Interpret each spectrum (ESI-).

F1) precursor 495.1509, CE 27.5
mz:495.1523 ab:69 "C23H27O12- (precursor)", mz:333.0969 ab:20, mz:285.0774 ab:11 "C16H13O5-", mz:167.0348 ab:100 "C8H7O4-", mz:165.0556 ab:21 "C9H9O3-", mz:152.0115 ab:36 "C7H4O4-•", mz:135.0452 ab:83 "C8H7O2-", mz:134.0374 ab:12 "C8H6O2-•", mz:123.0452 ab:19 "C7H7O2-", mz:108.0214 ab:14 "C6H4O2-•"
Likely formula C23H28O12 ([M-H]-, ion C23H27O12-). Estimated probability 1.00.
Chance of each structure for C23H28O12 [M-H]-: 10-O-Vanilloylaucubin, COc1cc(C(=O)OCC2=CC(O)C3C=COC(OC4OC(CO)C(O)C(O)C4O)C23)ccc1O (0.10); not listed (0.90)

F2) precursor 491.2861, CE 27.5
mz:491.2867 ab:100 "C24H43O10- (precursor)", mz:449.2760 ab:49 "C22H41O9- (loss of C2H2O)", mz:431.2664 ab:18 "C22H39O8- (loss of C2H4O2)", mz:357.1922 ab:16 "C18H29O7-", mz:287.2225 ab:32 "C16H31O4-", mz:113.0245 ab:9 "C5H5O3-", mz:101.0242 ab:17 "C4H5O3-", mz:73.0294 ab:10 "C3H5O2-", mz:71.0137 ab:25 "C3H3O2-", mz:59.0137 ab:61 "C2H3O2-"
Ion formula C24H43O10-; adduct and structure open. Estimated probability 0.99.

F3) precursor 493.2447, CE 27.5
mz:493.2447 ab:47 "C26H37O9- (precursor)", mz:331.1915 ab:100 "C20H27O4-", mz:330.1841 ab:15 "C20H26O4-•"
Likely formula C26H38O9 ([M-H]-, ion C26H37O9-). Class: Prenol lipids. Estimated probability 0.90.
Chance of each structure for C26H38O9 [M-H]-: C=C1CCC2OC(C)(C)OC3C(OC(C)=O)C4(O)C(C)(O)CCC5(OC(=O)OC5C1C23C)C4(C)C (0.10); CC(C)c1cc2c(c(O)c1OC1OC(CO)C(O)C(O)C1O)C1(C)CCC(O)C(C)(C)C1C(=O)C2 (0.05); not listed (0.85)

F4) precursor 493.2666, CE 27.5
mz:433.2444 ab:100 "C21H37O9- (loss of C2H4O2)", mz:271.1915 ab:53 "C15H27O4-", mz:119.0348 ab:9 "C4H7O4-", mz:113.0244 ab:16 "C5H5O3-", mz:101.0243 ab:25 "C4H5O3-", mz:89.0243 ab:20 "C3H5O3-", mz:85.0294 ab:11 "C4H5O2-", mz:73.0292 ab:8 "C3H5O2-", mz:71.0137 ab:23 "C3H3O2-", mz:59.0138 ab:68 "C2H3O2-"
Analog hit: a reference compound | CC(C)CCC1(O)C(=O)C(C)(C)C(OC2OC(CO)C(O)C(O)C2O)C(C)(C)C1O | [M+HCOO]- | delta +14.0157 | +CH2. So [M+HCOO]- of C22H40O9. Suggests one more CH2 (methylated form or homolog). The formula is firmer than the structure.

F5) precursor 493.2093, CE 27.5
mz:331.1552 ab:100 "C19H23O5-", mz:313.1452 ab:29 "C19H21O4-", mz:301.1445 ab:74 "C18H21O4-", mz:298.1210 ab:16 "C18H18O4-•", mz:286.1195 ab:10, mz:269.1183 ab:7 "C17H17O3-", mz:196.0736 ab:8, mz:165.0919 ab:17 "C10H13O2-", mz:164.0842 ab:20 "C10H12O2-•", mz:122.0371 ab:21 "C7H6O2-•"
Likely formula C25H34O10 ([M-H]-, ion C25H33O10-). Estimated probability 0.99.

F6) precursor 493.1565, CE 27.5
mz:493.1558 ab:68 "C20H29O14- (precursor)", mz:323.0977 ab:33, mz:154.0273 ab:42 "C7H6O4-•", mz:125.0241 ab:28 "C6H5O3-", mz:113.0243 ab:29 "C5H5O3-", mz:101.0242 ab:44 "C4H5O3-", mz:96.9601 ab:42, mz:89.0244 ab:73 "C3H5O3-", mz:71.0138 ab:60 "C3H3O2-", mz:59.0138 ab:100 "C2H3O2-"
Ion formula C20H29O14-; adduct and structure open. Estimated probability 1.00.

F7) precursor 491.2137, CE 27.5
mz:491.2128 ab:75 "C22H35O12- (precursor)", mz:221.0665 ab:42 "C8H13O7-", mz:161.0454 ab:42 "C6H9O5-", mz:113.0244 ab:48 "C5H5O3-", mz:101.0243 ab:78 "C4H5O3-", mz:89.0243 ab:53 "C3H5O3-", mz:85.0294 ab:36 "C4H5O2-", mz:73.0294 ab:29 "C3H5O2-", mz:71.0138 ab:78 "C3H3O2-", mz:59.0138 ab:100 "C2H3O2-"
Likely formula C22H36O12 ([M-H]-, ion C22H35O12-). Estimated probability 0.90.

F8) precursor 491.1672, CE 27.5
mz:491.1678 ab:100 "C23H27N2O10- (precursor)", mz:277.0828 ab:16 "C13H13N2O5-", mz:251.1043 ab:15 "C12H15N2O4-", mz:236.0804 ab:28 "C11H12N2O4-•", mz:165.0556 ab:58 "C9H9O3-", mz:150.0323 ab:47 "C8H6O3-•", mz:149.0243 ab:13 "C8H5O3-", mz:145.0617 ab:13 "C5H9N2O3-", mz:127.0511 ab:11 "C5H7N2O2-", mz:123.0452 ab:14 "C7H7O2-"
Likely formula C23H28N2O10 ([M-H]-, ion C23H27N2O10-). Estimated probability 0.82.

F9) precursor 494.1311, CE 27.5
mz:452.2228 ab:9, mz:161.0453 ab:3, mz:113.0245 ab:8 "C5H5O3-", mz:101.0244 ab:11 "C4H5O3-", mz:85.0294 ab:7 "C4H5O2-", mz:83.0138 ab:4, mz:73.0294 ab:5 "C3H5O2-", mz:71.0138 ab:14 "C3H3O2-", mz:61.9883 ab:100, mz:59.0138 ab:18 "C2H3O2-"
Formula only (level 4): ion C22H24NO12-; adduct uncertain.

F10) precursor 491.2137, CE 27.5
mz:491.2114 ab:69 "C22H35O12- (precursor)", mz:449.2027 ab:42, mz:161.0454 ab:27 "C6H9O5-", mz:113.0243 ab:37 "C5H5O3-", mz:101.0243 ab:70 "C4H5O3-", mz:89.0243 ab:43 "C3H5O3-", mz:85.0293 ab:29 "C4H5O2-", mz:73.0293 ab:32 "C3H5O2-", mz:71.0137 ab:69 "C3H3O2-", mz:59.0138 ab:100 "C2H3O2-"
C21H34O10, [M+HCOO]-: CC1(C)C2CC=C(COC3OC(COC4OCC(O)(CO)C4O)C(O)C(O)C3O)C1C2 or an isomer (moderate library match). Compound class: Lipids and lipid-like molecules > Prenol lipids.

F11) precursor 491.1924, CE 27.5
mz:491.1924 ab:68 "C25H31O10- (precursor)", mz:459.1660 ab:100 "C24H27O9- (loss of CH4O)", mz:431.1715 ab:39 "C23H27O8- (loss of C2H4O2)", mz:429.1178 ab:46, mz:369.1339 ab:28 "C21H21O6-", mz:323.0927 ab:61, mz:181.0505 ab:95 "C9H9O4-", mz:166.0268 ab:76 "C8H6O4-•", mz:164.0478 ab:33 "C9H8O3-•", mz:59.0138 ab:91 "C2H3O2-"
Ion formula C25H31O10-; adduct and structure open. Estimated probability 0.91.

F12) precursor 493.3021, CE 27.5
mz:493.3029 ab:24 "C24H45O10- (precursor)", mz:451.2915 ab:22 "C22H43O9- (loss of C2H2O)", mz:433.2807 ab:69 "C22H41O8- (loss of C2H4O2)", mz:113.0243 ab:17 "C5H5O3-", mz:101.0243 ab:28 "C4H5O3-", mz:85.0294 ab:16 "C4H5O2-", mz:83.0139 ab:8 "C4H3O2-", mz:73.0294 ab:8 "C3H5O2-", mz:71.0138 ab:20 "C3H3O2-", mz:59.0138 ab:100 "C2H3O2-"
Ion formula C24H45O10-; adduct and structure open. Estimated probability 0.98.

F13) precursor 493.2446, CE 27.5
mz:493.2426 ab:37 "C26H37O9- (precursor)", mz:433.2812 ab:13, mz:287.2015 ab:76 "C19H27O2-", mz:269.1910 ab:100 "C19H25O-", mz:254.1675 ab:31 "C18H22O-•", mz:113.0242 ab:5 "C5H5O3-", mz:101.0244 ab:7 "C4H5O3-", mz:85.0294 ab:4 "C4H5O2-", mz:71.0137 ab:9 "C3H3O2-", mz:59.0138 ab:26 "C2H3O2-"
Likely formula C26H38O9 ([M-H]-, ion C26H37O9-). Estimated probability 0.70.

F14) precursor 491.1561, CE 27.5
mz:491.1560 ab:100 "C24H27O11- (precursor)", mz:267.1024 ab:10 "C17H15O3-", mz:251.0715 ab:38 "C16H11O3-", mz:249.0923 ab:27 "C17H13O2-", mz:239.0712 ab:51 "C15H11O3-", mz:238.0632 ab:8, mz:237.0920 ab:97 "C16H13O2-", mz:161.0607 ab:38 "C10H9O2-", mz:121.0292 ab:10 "C7H5O2-", mz:59.0137 ab:29 "C2H3O2-"
Ion formula C24H27O11-; adduct and structure open. Estimated probability 0.91.

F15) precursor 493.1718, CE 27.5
mz:493.1680 ab:17 "C24H29O11- (precursor)", mz:451.1598 ab:34, mz:255.0871 ab:16 "C12H15O6-", mz:223.0612 ab:100 "C11H11O5-", mz:208.0378 ab:63 "C10H8O5-•", mz:195.0666 ab:12 "C10H11O4-", mz:179.0711 ab:16 "C10H11O3-", mz:164.0482 ab:24 "C9H8O3-•", mz:72.9931 ab:10 "C2HO3-", mz:59.0138 ab:16 "C2H3O2-"
Likely formula C24H30O11 ([M-H]-, ion C24H29O11-). Estimated probability 0.98.

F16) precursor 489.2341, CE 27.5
mz:447.2225 ab:12, mz:429.2121 ab:50, mz:215.0556 ab:9 "C9H11O6-", mz:131.0349 ab:8 "C5H7O4-", mz:113.0241 ab:12 "C5H5O3-", mz:101.0242 ab:12 "C4H5O3-", mz:99.0087 ab:8 "C4H3O3-", mz:85.0295 ab:14 "C4H5O2-", mz:71.0137 ab:26 "C3H3O2-", mz:59.0138 ab:100 "C2H3O2-"
Ion formula C23H37O11-; adduct and structure open. Estimated probability 0.99.

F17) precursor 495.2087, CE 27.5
mz:435.1870 ab:100 "C19H31O11- (loss of C2H4O2)", mz:303.1445 ab:23 "C14H23O7-", mz:161.0451 ab:14 "C6H9O5-", mz:113.0243 ab:28 "C5H5O3-", mz:101.0243 ab:47 "C4H5O3-", mz:89.0243 ab:22 "C3H5O3-", mz:85.0295 ab:25 "C4H5O2-", mz:73.0294 ab:24 "C3H5O2-", mz:71.0137 ab:59 "C3H3O2-", mz:59.0138 ab:36 "C2H3O2-"
Tentative composition C21H35O13-. Estimated probability 0.84.

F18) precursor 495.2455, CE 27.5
mz:495.2446 ab:100 "C22H39O12- (precursor)", mz:453.2346 ab:66 "C20H37O11- (loss of C2H2O)", mz:113.0245 ab:41 "C5H5O3-", mz:101.0243 ab:71 "C4H5O3-", mz:89.0244 ab:18 "C3H5O3-", mz:85.0294 ab:34 "C4H5O2-", mz:83.0138 ab:17 "C4H3O2-", mz:73.0293 ab:22 "C3H5O2-", mz:71.0138 ab:66 "C3H3O2-", mz:59.0138 ab:71 "C2H3O2-"
Ion formula C22H39O12-; adduct and structure open. Estimated probability 1.00.

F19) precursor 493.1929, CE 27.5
mz:493.1913 ab:100 "C21H33O13- (precursor)", mz:221.0663 ab:24 "C8H13O7-", mz:161.0453 ab:34 "C6H9O5-", mz:113.0244 ab:27 "C5H5O3-", mz:101.0242 ab:49 "C4H5O3-", mz:89.0243 ab:37 "C3H5O3-", mz:85.0294 ab:17 "C4H5O2-", mz:73.0295 ab:15 "C3H5O2-", mz:71.0136 ab:35 "C3H3O2-", mz:59.0138 ab:45 "C2H3O2-"
Ion formula C21H33O13-; adduct and structure open. Estimated probability 0.97.

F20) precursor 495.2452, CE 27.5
mz:495.2451 ab:100 "C22H39O12- (precursor)", mz:249.0608 ab:8, mz:245.1757 ab:80 "C13H25O4-", mz:113.0243 ab:20 "C5H5O3-", mz:99.0085 ab:4 "C4H3O3-", mz:95.0136 ab:4 "C5H3O2-", mz:85.0293 ab:13 "C4H5O2-", mz:75.0086 ab:15 "C2H3O3-", mz:71.0136 ab:14 "C3H3O2-", mz:59.0137 ab:18 "C2H3O2-"
Formula only (level 4): ion C22H39O12-; adduct uncertain.

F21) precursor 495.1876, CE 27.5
mz:333.1344 ab:100 "C18H21O6-", mz:184.0382 ab:4, mz:166.0634 ab:5, mz:152.0477 ab:60 "C8H8O3-•", mz:151.0402 ab:27 "C8H7O3-", mz:148.0535 ab:4, mz:137.0243 ab:45 "C7H5O3-", mz:135.0450 ab:4 "C8H7O2-", mz:134.0373 ab:16 "C8H6O2-•", mz:59.0138 ab:4
Likely formula C24H32O11 ([M-H]-, ion C24H31O11-). Estimated probability 0.99.
Chance of each structure for C24H32O11 [M-H]-: COc1cc(CCc2cc(OC)c(OC3OC(CO)C(O)C(O)C3O)c(OC)c2)cc(OC)c1O (0.26); COc1ccc(CCc2cc(OC)c(OC)c(OC)c2)c(OC2OC(CO)C(O)C(O)C2O)c1O (0.11); not listed (0.63)

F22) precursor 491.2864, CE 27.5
mz:491.2862 ab:100 "C24H43O10- (precursor)", mz:449.2775 ab:24 "C22H41O9- (loss of C2H2O)", mz:405.2513 ab:5 "C20H37O8- (loss of C4H6O2)", mz:329.1745 ab:9, mz:101.0243 ab:25 "C4H5O3-", mz:85.0292 ab:10 "C4H5O2-", mz:83.0139 ab:6 "C4H3O2-", mz:73.0294 ab:11 "C3H5O2-", mz:71.0137 ab:11 "C3H3O2-", mz:59.0138 ab:96 "C2H3O2-"
Ion formula C24H43O10-; adduct and structure open. Estimated probability 0.98.

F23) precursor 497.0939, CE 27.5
mz:253.0352 ab:15 "C11H9O7-", mz:165.0555 ab:100 "C9H9O3-", mz:147.0447 ab:7 "C9H7O2-", mz:145.0293 ab:4 "C9H5O2-", mz:123.0451 ab:44 "C7H7O2-", mz:122.0371 ab:4
C21H21O14- fits the precursor and fragments; [M-H]- of C21H22O14. Structure not assigned.

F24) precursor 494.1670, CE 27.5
mz:329.0883 ab:19 "C14H17O9-", mz:167.0348 ab:100 "C8H7O4-", mz:164.0717 ab:18 "C9H10NO2-", mz:152.0115 ab:21 "C7H4O4-•", mz:147.0451 ab:8 "C9H7O2-", mz:123.0452 ab:21 "C7H7O2-", mz:108.0216 ab:17 "C6H4O2-•"
Formula only (level 4): C23H29NO11, [M-H]-.

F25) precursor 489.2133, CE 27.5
mz:489.2139 ab:30 "C26H33O9- (precursor)", mz:283.1704 ab:100 "C19H23O2-"
Likely formula C26H34O9 ([M-H]-, ion C26H33O9-). Estimated probability 0.72.

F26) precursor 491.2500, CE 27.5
mz:449.2771 ab:32, mz:431.2645 ab:13, mz:357.1916 ab:24 "C18H29O7-", mz:287.2229 ab:35 "C16H31O4-", mz:113.0243 ab:17 "C5H5O3-", mz:101.0242 ab:21 "C4H5O3-", mz:85.0293 ab:14 "C4H5O2-", mz:73.0293 ab:16 "C3H5O2-", mz:71.0138 ab:34 "C3H3O2-", mz:59.0138 ab:100 "C2H3O2-"
Tentative composition C23H39O11-. Estimated probability 0.81.

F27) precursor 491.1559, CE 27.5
mz:491.1549 ab:57 "C24H27O11- (precursor)", mz:473.1461 ab:13 "C24H25O10- (loss of H2O)", mz:461.1453 ab:74 "C23H25O10- (loss of CH2O)", mz:299.0923 ab:12 "C17H15O5-", mz:293.0818 ab:21 "C18H13O4-", mz:281.0821 ab:40 "C17H13O4-", mz:249.0925 ab:29 "C17H13O2-", mz:237.0921 ab:100 "C16H13O2-", mz:119.0500 ab:20 "C8H7O-", mz:59.0138 ab:27 "C2H3O2-"
Likely formula C24H28O11 ([M-H]-, ion C24H27O11-). Estimated probability 0.99.

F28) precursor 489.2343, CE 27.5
mz:429.2132 ab:47 "C21H33O9- (loss of C2H4O2)", mz:179.0561 ab:9 "C6H11O6-", mz:121.0294 ab:13 "C7H5O2-", mz:119.0347 ab:9 "C4H7O4-", mz:113.0243 ab:21 "C5H5O3-", mz:101.0243 ab:17 "C4H5O3-", mz:89.0243 ab:26 "C3H5O3-", mz:85.0295 ab:11 "C4H5O2-", mz:71.0138 ab:32 "C3H3O2-", mz:59.0138 ab:100 "C2H3O2-"
Ion formula C23H37O11-; adduct and structure open. Class: Prenol lipids. Estimated probability 1.00.

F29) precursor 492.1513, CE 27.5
mz:492.1510 ab:100 "C23H26NO11- (precursor)", mz:363.1074 ab:9, mz:195.0665 ab:8 "C10H11O4-", mz:178.0510 ab:10 "C9H8NO3-", mz:167.0349 ab:21 "C8H7O4-", mz:165.0556 ab:65 "C9H9O3-", mz:151.0398 ab:10 "C8H7O3-", mz:150.0321 ab:49 "C8H6O3-•", mz:128.0351 ab:18 "C5H6NO3-", mz:123.0450 ab:23 "C7H7O2-"
Likely formula C23H27NO11 ([M-H]-, ion C23H26NO11-). Estimated probability 0.99.
Chance of each structure for C23H27NO11 [M-H]-: COc1cc(C(O)C(CO)Oc2ccc(C(=O)NC(CCC(=O)O)C(=O)O)cc2OC)ccc1O (in silico) (0.19); COc1cc(C(=O)NC(CCC(=O)O)C(=O)O)ccc1Oc1ccc(C(O)C(O)CO)cc1OC (in silico) (0.03); not listed (0.78)

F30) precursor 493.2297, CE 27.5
mz:493.2362 ab:28, mz:451.2190 ab:87 "C20H35O11- (loss of C2H2O)", mz:449.2394 ab:47 "C21H37O10- (loss of CO2)", mz:389.2172 ab:17, mz:113.0242 ab:36 "C5H5O3-", mz:101.0244 ab:52 "C4H5O3-", mz:85.0293 ab:23 "C4H5O2-", mz:73.0294 ab:24 "C3H5O2-", mz:71.0137 ab:49 "C3H3O2-", mz:59.0138 ab:100 "C2H3O2-"
Ion formula C22H37O12-; adduct and structure open. Class: Prenol lipids. Estimated probability 0.99.

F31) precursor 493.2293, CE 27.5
mz:493.2284 ab:73 "C22H37O12- (precursor)", mz:451.2182 ab:71 "C20H35O11- (loss of C2H2O)", mz:161.0453 ab:18 "C6H9O5-", mz:113.0242 ab:35 "C5H5O3-", mz:101.0242 ab:58 "C4H5O3-", mz:89.0242 ab:17 "C3H5O3-", mz:85.0294 ab:37 "C4H5O2-", mz:73.0294 ab:32 "C3H5O2-", mz:71.0137 ab:65 "C3H3O2-", mz:59.0138 ab:100 "C2H3O2-"
Ion formula C22H37O12-; adduct and structure open. Class: Prenol lipids. Estimated probability 0.99.

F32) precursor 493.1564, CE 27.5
mz:493.1549 ab:25 "C20H29O14- (precursor)", mz:323.0981 ab:53 "C12H19O10-", mz:125.0241 ab:30 "C6H5O3-", mz:119.0347 ab:28 "C4H7O4-", mz:113.0244 ab:25 "C5H5O3-", mz:101.0242 ab:47 "C4H5O3-", mz:89.0243 ab:56 "C3H5O3-", mz:85.0295 ab:16 "C4H5O2-", mz:71.0138 ab:60 "C3H3O2-", mz:59.0138 ab:100 "C2H3O2-"
Likely formula C20H30O14 ([M-H]-, ion C20H29O14-). Estimated probability 0.99.

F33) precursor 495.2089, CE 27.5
mz:495.2083 ab:100 "C21H35O13- (precursor)", mz:333.1556 ab:12 "C15H25O8-", mz:153.0917 ab:7 "C9H13O2-", mz:119.0348 ab:8 "C4H7O4-", mz:113.0244 ab:17 "C5H5O3-", mz:101.0242 ab:28 "C4H5O3-", mz:89.0243 ab:17 "C3H5O3-", mz:85.0295 ab:10 "C4H5O2-", mz:71.0138 ab:30 "C3H3O2-", mz:59.0138 ab:27 "C2H3O2-"
Ion formula C21H35O13-; adduct and structure open. Estimated probability 1.00.

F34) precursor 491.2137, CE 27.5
mz:449.2746 ab:13, mz:447.2236 ab:100 "C21H35O10- (loss of CO2)", mz:405.2140 ab:12 "C19H33O9- (loss of C3H2O3)", mz:199.1338 ab:27 "C11H19O3-", mz:155.1441 ab:11 "C10H19O-", mz:101.0242 ab:26 "C4H5O3-", mz:89.0244 ab:11 "C3H5O3-", mz:73.0293 ab:17 "C3H5O2-", mz:71.0137 ab:19 "C3H3O2-", mz:59.0138 ab:59 "C2H3O2-"
Ion formula C22H35O12-; adduct and structure open. Class: Prenol lipids. Estimated probability 1.00.

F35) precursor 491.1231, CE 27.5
mz:371.0990 ab:36 "C16H19O10-", mz:167.0348 ab:100 "C8H7O4-", mz:135.9836 ab:64, mz:123.0451 ab:20 "C7H7O2-", mz:117.9732 ab:18, mz:96.9600 ab:21 "HO4S-", mz:89.0242 ab:19 "C3H5O3-", mz:72.9930 ab:21 "C2HO3-", mz:71.0137 ab:20 "C3H3O2-", mz:63.9623 ab:22
C20H27O12S- fits the precursor and fragments; [M-H]- of C20H28O12S. Structure not assigned.

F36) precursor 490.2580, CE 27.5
mz:490.2588 ab:76 "C23H41NO8P- (precursor)", mz:402.9557 ab:8, mz:295.1641 ab:9, mz:171.0060 ab:46 "C3H8O6P-", mz:152.9958 ab:18 "C3H6O5P-", mz:107.0616 ab:9, mz:78.9589 ab:100 "O3P-", mz:59.0138 ab:8 "C2H3O2-"
Likely formula C23H42NO8P ([M-H]-, ion C23H41NO8P-). Class: Glycerophospholipids. Estimated probability 0.96.

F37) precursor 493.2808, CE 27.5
mz:493.2809 ab:100 "C27H41O8- (precursor)", mz:419.2449 ab:21 "C24H35O6- (loss of C3H6O2)", mz:401.2321 ab:13, mz:387.2167 ab:19, mz:243.1959 ab:14, mz:175.0398 ab:79 "C10H7O3-", mz:161.0242 ab:18 "C9H5O3-", mz:160.0158 ab:11, mz:134.0370 ab:9 "C8H6O2-•", mz:133.0295 ab:15 "C8H5O2-"
Ion formula C27H41O8-; adduct and structure open. Class: Cinnamic acids and derivatives. Estimated probability 1.00.

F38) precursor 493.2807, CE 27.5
mz:493.2815 ab:100 "C27H41O8- (precursor)", mz:419.2446 ab:25 "C24H35O6- (loss of C3H6O2)", mz:401.2322 ab:15, mz:387.2173 ab:17 "C23H31O5-", mz:279.2319 ab:4, mz:243.1971 ab:5 "C14H27O3-", mz:175.0398 ab:78 "C10H7O3-", mz:161.0243 ab:23 "C9H5O3-", mz:160.0163 ab:13, mz:133.0294 ab:9 "C8H5O2-"
Ion formula C27H41O8-; adduct and structure open. Class: Cinnamic acids and derivatives. Estimated probability 1.00.

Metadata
Source given for the study: Selaginella moellendorffii
Instrument: Q Exactive
Title: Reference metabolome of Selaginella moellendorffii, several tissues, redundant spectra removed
